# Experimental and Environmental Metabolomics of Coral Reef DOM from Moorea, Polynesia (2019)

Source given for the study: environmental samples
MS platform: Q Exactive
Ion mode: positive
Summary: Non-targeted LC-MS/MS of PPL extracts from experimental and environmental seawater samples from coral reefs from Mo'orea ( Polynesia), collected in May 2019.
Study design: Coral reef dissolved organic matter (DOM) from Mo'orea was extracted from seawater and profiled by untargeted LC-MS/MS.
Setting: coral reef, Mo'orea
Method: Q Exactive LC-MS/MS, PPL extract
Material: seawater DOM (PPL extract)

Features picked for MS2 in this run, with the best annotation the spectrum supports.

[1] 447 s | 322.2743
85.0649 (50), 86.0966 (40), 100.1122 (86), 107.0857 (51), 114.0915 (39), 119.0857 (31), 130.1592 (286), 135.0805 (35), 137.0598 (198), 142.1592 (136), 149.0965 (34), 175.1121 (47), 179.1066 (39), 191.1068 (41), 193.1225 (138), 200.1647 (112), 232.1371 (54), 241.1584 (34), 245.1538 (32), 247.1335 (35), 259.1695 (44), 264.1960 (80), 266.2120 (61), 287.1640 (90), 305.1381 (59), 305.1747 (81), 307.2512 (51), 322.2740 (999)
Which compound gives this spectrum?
The ion is C20H36NO2+. Estimated probability 1.00.
Fragment ions: 322.2740: precursor; 307.2512: C19H33NO2+•; 266.2120: C16H28NO2+; 264.1960: C16H26NO2+; 200.1647: C11H22NO2+; 193.1225: C12H17O2+; 179.1066: C11H15O2+; 175.1121: C12H15O+; 149.0965: C10H13O+; 142.1592: C9H20N+; 137.0598: C8H9O2+; 135.0805: C9H11O+; 130.1592: C8H20N+; 119.0857: C9H11+; 114.0915: C6H12NO+; 107.0857: C8H11+; 100.1122: C6H14N+; 86.0966: C5H12N+; 85.0649: C5H9O+

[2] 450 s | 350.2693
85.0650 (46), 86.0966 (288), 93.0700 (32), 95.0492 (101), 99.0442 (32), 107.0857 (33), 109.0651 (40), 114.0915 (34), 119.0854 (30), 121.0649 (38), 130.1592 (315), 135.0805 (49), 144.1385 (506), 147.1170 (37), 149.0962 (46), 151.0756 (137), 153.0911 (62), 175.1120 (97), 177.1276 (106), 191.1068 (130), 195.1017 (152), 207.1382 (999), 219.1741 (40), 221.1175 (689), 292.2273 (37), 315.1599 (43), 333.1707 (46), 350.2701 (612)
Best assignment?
The ion is C21H36NO3+. Estimated probability 1.00.
Fragment ions: 350.2701: precursor; 221.1175: C13H17O3+; 207.1382: C13H19O2+; 195.1017: C11H15O3+; 191.1068: C12H15O2+; 177.1276: C12H17O+; 175.1120: C12H15O+; 153.0911: C9H13O2+; 151.0756: C9H11O2+; 149.0962: C10H13O+; 144.1385: C8H18NO+; 135.0805: C9H11O+; 130.1592: C8H20N+; 95.0492: C6H7O+; 86.0966: C5H12N+; 85.0650: C5H9O+

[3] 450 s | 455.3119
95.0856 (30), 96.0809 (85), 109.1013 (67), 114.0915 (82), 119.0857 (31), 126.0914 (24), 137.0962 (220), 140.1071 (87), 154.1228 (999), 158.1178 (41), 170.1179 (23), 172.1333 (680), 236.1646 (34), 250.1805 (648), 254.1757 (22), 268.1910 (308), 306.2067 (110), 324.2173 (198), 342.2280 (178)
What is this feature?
The ion is C24H43N2O6+. Estimated probability 0.91.
Fragment ions: 342.2280: C18H32NO5+; 324.2173: C18H30NO4+; 306.2067: C18H28NO3+; 268.1910: C15H26NO3+; 250.1805: C15H24NO2+; 172.1333: C9H18NO2+; 158.1178: C8H16NO2+; 154.1228: C9H16NO+; 140.1071: C8H14NO+; 137.0962: C9H13O+; 114.0915: C6H12NO+; 109.1013: C8H13+; 96.0809: C6H10N+

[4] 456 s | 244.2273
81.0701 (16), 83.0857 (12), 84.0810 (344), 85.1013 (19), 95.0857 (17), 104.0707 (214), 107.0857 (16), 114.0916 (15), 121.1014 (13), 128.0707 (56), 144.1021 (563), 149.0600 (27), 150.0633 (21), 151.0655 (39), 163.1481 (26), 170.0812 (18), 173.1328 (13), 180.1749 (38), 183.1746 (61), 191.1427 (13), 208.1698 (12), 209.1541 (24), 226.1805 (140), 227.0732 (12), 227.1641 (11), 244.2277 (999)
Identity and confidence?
The ion is C14H30NO2+. Estimated probability 0.99.
Fragment ions: 244.2277: precursor; 183.1746: C12H23O+; 180.1749: C12H22N+; 163.1481: C12H19+; 144.1021: C7H14NO2+; 104.0707: C4H10NO2+; 84.0810: C5H10N+

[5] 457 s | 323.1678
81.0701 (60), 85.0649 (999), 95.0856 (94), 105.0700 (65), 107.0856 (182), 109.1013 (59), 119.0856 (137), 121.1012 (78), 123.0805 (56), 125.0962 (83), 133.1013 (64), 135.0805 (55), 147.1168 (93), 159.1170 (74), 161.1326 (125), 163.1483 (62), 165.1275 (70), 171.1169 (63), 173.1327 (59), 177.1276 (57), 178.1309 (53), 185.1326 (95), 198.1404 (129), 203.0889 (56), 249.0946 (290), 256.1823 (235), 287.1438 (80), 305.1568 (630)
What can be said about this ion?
Tentative composition C18H27O3S+. Estimated probability 0.82.
Fragment ions: 305.1568: C18H25O2S+; 256.1823: C18H24O+•; 249.0946: C14H17O2S+; 203.0889: C13H15S+; 198.1404: C15H18+•; 185.1326: C14H17+; 177.1276: C12H17O+; 173.1327: C13H17+; 171.1169: C13H15+; 165.1275: C11H17O+; 163.1483: C12H19+; 161.1326: C12H17+; 159.1170: C12H15+; 147.1168: C11H15+; 135.0805: C9H11O+; 133.1013: C10H13+; 125.0962: C8H13O+; 123.0805: C8H11O+; 121.1012: C9H13+; 119.0856: C9H11+; 109.1013: C8H13+; 107.0856: C8H11+; 105.0700: C8H9+; 95.0856: C7H11+; 85.0649: C5H9O+; 81.0701: C6H9+
